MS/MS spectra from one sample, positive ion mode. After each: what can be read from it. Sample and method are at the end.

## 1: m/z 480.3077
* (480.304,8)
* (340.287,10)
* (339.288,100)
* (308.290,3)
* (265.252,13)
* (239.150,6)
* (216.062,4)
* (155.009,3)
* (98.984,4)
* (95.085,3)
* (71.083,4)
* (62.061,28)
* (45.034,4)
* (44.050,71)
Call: Level 3: LPE 18:1 | C23H46NO7P | [M+H]+. The chain is known only by its carbons and double bonds. RT = 11.3 min.
Peaks:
  44.050: C2H6N+
  45.034: C2H5O+
  62.061: C2H8NO+
  265.252: C18H33O+
  339.288: C21H39O3+
  480.304: C23H47NO7P+ precursor

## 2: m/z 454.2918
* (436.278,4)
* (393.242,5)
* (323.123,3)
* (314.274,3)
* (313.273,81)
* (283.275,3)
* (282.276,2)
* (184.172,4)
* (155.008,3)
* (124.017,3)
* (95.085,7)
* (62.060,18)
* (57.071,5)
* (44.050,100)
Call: Lipid: LPE 16:0 (C21H44NO7P, [M+H]+). RT = 11.4 min.
Peaks:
  44.050: C2H6N+
  57.071: C4H9+
  62.060: C2H8NO+
  95.085: C7H11+
  313.273: C19H37O3+

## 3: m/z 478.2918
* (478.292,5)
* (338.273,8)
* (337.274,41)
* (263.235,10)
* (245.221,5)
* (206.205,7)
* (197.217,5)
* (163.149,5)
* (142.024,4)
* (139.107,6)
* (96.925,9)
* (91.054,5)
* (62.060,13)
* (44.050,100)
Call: [M+H]+ of LPE 18:2, C23H44NO7P (rule-based lipid annotation). The chain is known only by its carbons and double bonds. RT = 11.4 min.
Peaks:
  44.050: C2H6N+
  62.060: C2H8NO+
  91.054: C7H7+
  163.149: C12H19+
  263.235: C18H31O+
  337.274: C21H37O3+
  478.292: C23H45NO7P+ precursor

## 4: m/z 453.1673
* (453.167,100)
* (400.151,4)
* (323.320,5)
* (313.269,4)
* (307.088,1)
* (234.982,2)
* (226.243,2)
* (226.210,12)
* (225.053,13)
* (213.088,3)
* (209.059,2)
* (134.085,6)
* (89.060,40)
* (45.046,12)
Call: Unknown. RT = 11.6 min

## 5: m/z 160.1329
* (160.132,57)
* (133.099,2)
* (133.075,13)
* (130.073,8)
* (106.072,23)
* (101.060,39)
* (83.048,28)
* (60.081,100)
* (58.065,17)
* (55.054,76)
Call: The ion is C8H18NO2+. RT = 11.6 min.
Peaks:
  55.054: C4H7+
  58.065: C3H8N+
  60.081: C3H10N+
  83.048: C5H7O+ loss of C3H11NO
  101.060: C5H9O2+ loss of C3H9N
  160.132: C8H18NO2+ precursor

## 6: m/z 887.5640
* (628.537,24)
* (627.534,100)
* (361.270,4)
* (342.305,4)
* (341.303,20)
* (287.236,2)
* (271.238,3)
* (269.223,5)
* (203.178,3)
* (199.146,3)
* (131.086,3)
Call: Likely formula C47H83O13P ([M+H]+, ion C47H84O13P+). Likely class: Glycerophospholipids. RT = 12.2 min.
Peaks:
  341.303: C21H41O3+
  627.534: C41H71O4+

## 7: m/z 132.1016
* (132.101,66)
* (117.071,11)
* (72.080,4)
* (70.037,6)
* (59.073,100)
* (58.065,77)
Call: Likely formula C6H13NO2 ([M+H]+, ion C6H14NO2+). RT = 12.3 min.
Peaks:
  58.065: C3H8N+ loss of C3H6O2
  132.101: C6H14NO2+ precursor

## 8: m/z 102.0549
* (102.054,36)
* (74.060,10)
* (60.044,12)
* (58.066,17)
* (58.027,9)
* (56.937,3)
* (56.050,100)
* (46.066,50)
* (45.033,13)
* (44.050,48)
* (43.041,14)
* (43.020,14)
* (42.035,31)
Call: Likely formula C4H7NO2 ([M+H]+, ion C4H8NO2+). RT = 12.4 min.
Structure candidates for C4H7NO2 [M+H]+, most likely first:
  3-(dimethylamino)oxiran-2-one, CN(C)C1OC1=O, p=0.10
  1-methylaziridine-2-carboxylic acid, CN1CC1C(=O)O, p=0.07
  not listed, p=0.83
Peaks:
  42.035: C2H4N+ loss of C2H4O2
  44.050: C2H6N+ loss of C2H2O2
  45.033: C2H5O+ loss of C2H3NO
  46.066: C2H8N+ loss of C2O2
  56.050: C3H6N+ loss of CH2O2
  58.066: C3H8N+ loss of CO2
  60.044: C2H6NO+ loss of C2H2O
  74.060: C3H8NO+ loss of CO
  102.054: C4H8NO2+ precursor

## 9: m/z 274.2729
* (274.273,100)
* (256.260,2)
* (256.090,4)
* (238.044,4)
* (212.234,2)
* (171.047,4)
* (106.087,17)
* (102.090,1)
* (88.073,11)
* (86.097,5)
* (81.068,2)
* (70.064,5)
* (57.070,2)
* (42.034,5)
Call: The ion is C16H36NO2+. RT = 12.4 min.
Structure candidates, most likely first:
  Palmitic acid, CCCCCCCCCCCCCCCC(=O)O as [M+NH4]+, p=0.30
  Lauryldiethanolamine, CCCCCCCCCCCCN(CCO)CCO as [M+H]+, p=0.28
  not listed, p=0.42
Peaks:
  42.034: C2H4N+
  57.070: C4H9+
  70.064: C4H8N+
  86.097: C5H12N+
  106.087: C4H12NO2+
  274.273: C16H36NO2+ precursor

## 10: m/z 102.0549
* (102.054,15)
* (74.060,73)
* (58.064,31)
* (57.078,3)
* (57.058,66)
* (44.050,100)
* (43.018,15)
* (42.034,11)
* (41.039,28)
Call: The ion is C4H8NO2+. RT = 13.0 min.
Peaks:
  41.039: C3H5+ loss of CH3NO2
  42.034: C2H4N+ loss of C2H4O2
  43.018: C2H3O+ loss of C2H5NO
  44.050: C2H6N+ loss of C2H2O2
  58.064: C3H8N+ loss of CO2
  74.060: C3H8NO+ loss of CO
  102.054: C4H8NO2+ precursor

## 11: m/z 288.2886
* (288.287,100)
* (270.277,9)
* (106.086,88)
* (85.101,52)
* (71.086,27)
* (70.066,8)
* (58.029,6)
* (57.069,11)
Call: The ion is C17H38NO2+. RT = 13.0 min.
Peaks:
  57.069: C4H9+
  71.086: C5H11+
  85.101: C6H13+
  270.277: C17H36NO+ loss of H2O
  288.287: C17H38NO2+ precursor

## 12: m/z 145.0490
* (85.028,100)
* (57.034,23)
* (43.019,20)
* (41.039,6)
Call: The ion is C6H9O4+. RT = 13.2 min.
Peaks:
  41.039: C3H5+
  43.019: C2H3O+
  57.034: C3H5O+ loss of C3H4O3
  85.028: C4H5O2+ loss of C2H4O2

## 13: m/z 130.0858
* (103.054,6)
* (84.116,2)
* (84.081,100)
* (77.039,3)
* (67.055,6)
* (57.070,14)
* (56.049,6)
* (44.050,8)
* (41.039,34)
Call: Likely formula C6H11NO2 ([M+H]+, ion C6H12NO2+). Likely class: Carboxylic acids and derivatives. RT = 13.7 min.
Structure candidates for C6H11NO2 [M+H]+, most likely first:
  Pipecolic acid, O=C(O)C1CCCCN1, p=0.22
  2-iminohexanoic acid, CCCCC(=N)C(=O)O, p=0.04
  2-imino-3-methylpentanoic acid, CCC(C)C(=N)C(=O)O, p=0.04
  not listed, p=0.70
Peaks:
  41.039: C3H5+ loss of C3H7NO2
  44.050: C2H6N+ loss of C4H6O2
  56.049: C3H6N+ loss of C3H6O2
  57.070: C4H9+ loss of C2H3NO2
  67.055: C5H7+ loss of CH5NO2
  84.081: C5H10N+ loss of CH2O2

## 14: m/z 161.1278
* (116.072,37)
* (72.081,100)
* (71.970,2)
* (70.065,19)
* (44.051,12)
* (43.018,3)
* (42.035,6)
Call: The ion is C7H17N2O2+. Likely class: Carboxylic acids and derivatives. RT = 13.8 min.
Peaks:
  70.065: C4H8N+ loss of C3H9NO2
  72.081: C4H10N+ loss of C3H7NO2

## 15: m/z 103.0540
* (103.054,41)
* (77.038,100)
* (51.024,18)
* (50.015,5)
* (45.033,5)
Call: The ion is C8H7+. RT = 14.0 min.
Peaks:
  77.038: C6H5+ loss of C2H2
  103.054: C8H7+ precursor

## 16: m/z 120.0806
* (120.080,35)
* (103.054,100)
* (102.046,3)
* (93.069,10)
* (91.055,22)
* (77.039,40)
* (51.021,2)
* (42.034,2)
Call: The ion is C8H10N+. RT = 14.0 min.
Peaks:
  77.039: C6H5+ loss of C2H5N
  91.055: C7H7+ loss of CH3N
  93.069: C7H9+ loss of HCN
  103.054: C8H7+ loss of NH3
  120.080: C8H10N+ precursor

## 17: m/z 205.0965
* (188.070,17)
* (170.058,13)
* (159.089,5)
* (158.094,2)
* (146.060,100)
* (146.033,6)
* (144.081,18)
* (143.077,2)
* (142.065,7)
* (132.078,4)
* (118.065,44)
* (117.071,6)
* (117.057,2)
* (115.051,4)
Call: [M+H]+, C11H12N2O2, NC(Cc1c[nH]c2ccccc12)C(=O)O, Tryptophan [level 2]. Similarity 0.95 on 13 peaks. RT = 14.5 min.
Peaks:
  115.051: C4H7N2O2+ loss of C7H6
  118.065: C8H8N+ from *c1c[nH]c2ccccc12
  142.065: C10H8N+ loss of CH5NO2
  144.081: C10H10N+ loss of CH3NO2
  146.060: C9H8NO+ loss of C2H5NO
  188.070: C11H10NO2+ loss of NH3

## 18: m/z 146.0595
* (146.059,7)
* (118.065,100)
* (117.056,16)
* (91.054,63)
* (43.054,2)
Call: The ion is C9H8NO+. Possibly formed in the source. RT = 14.5 min.
Peaks:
  91.054: C7H7+ loss of C2HNO
  117.056: C8H7N+•
  118.065: C8H8N+ loss of CO
  146.059: C9H8NO+ precursor

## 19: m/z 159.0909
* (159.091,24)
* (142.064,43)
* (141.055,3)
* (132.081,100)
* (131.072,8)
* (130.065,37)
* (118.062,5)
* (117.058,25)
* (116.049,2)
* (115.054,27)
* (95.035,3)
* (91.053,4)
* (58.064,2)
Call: The ion is C10H11N2+. RT = 14.5 min.
Peaks:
  115.054: C9H7+ loss of CH4N2
  117.058: C8H7N+•
  130.065: C9H8N+ loss of CH3N
  132.081: C9H10N+ loss of HCN
  142.064: C10H8N+ loss of NH3
  159.091: C10H11N2+ precursor

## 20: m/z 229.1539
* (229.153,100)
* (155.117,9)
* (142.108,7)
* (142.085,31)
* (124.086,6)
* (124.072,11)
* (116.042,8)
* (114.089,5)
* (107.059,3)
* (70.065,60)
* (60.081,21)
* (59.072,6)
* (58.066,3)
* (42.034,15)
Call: The ion is C11H21N2O3+. Likely class: Carboxylic acids and derivatives. RT = 14.7 min.
Structure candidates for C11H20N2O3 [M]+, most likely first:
  Tmap, CC(C(=O)N1CCCC1C(=O)[O-])[N+](C)(C)C, p=0.30
  not listed, p=0.70
Peaks:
  42.034: C2H4N+
  58.066: C3H8N+
  60.081: C3H10N+
  70.065: C4H8N+
  107.059: C6H7N2+
  142.085: C7H12NO2+ loss of C4H9NO
  155.117: C8H15N2O+ loss of C3H6O2
  229.153: C11H21N2O3+ precursor

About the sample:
Organism: Homo sapiens
Acquired on: 6545 Q-TOF LC/MS
Study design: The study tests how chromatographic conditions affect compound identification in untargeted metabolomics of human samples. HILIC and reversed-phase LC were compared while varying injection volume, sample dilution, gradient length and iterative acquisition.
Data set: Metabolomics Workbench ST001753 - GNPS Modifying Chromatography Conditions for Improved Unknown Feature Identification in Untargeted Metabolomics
Tags: GNPS
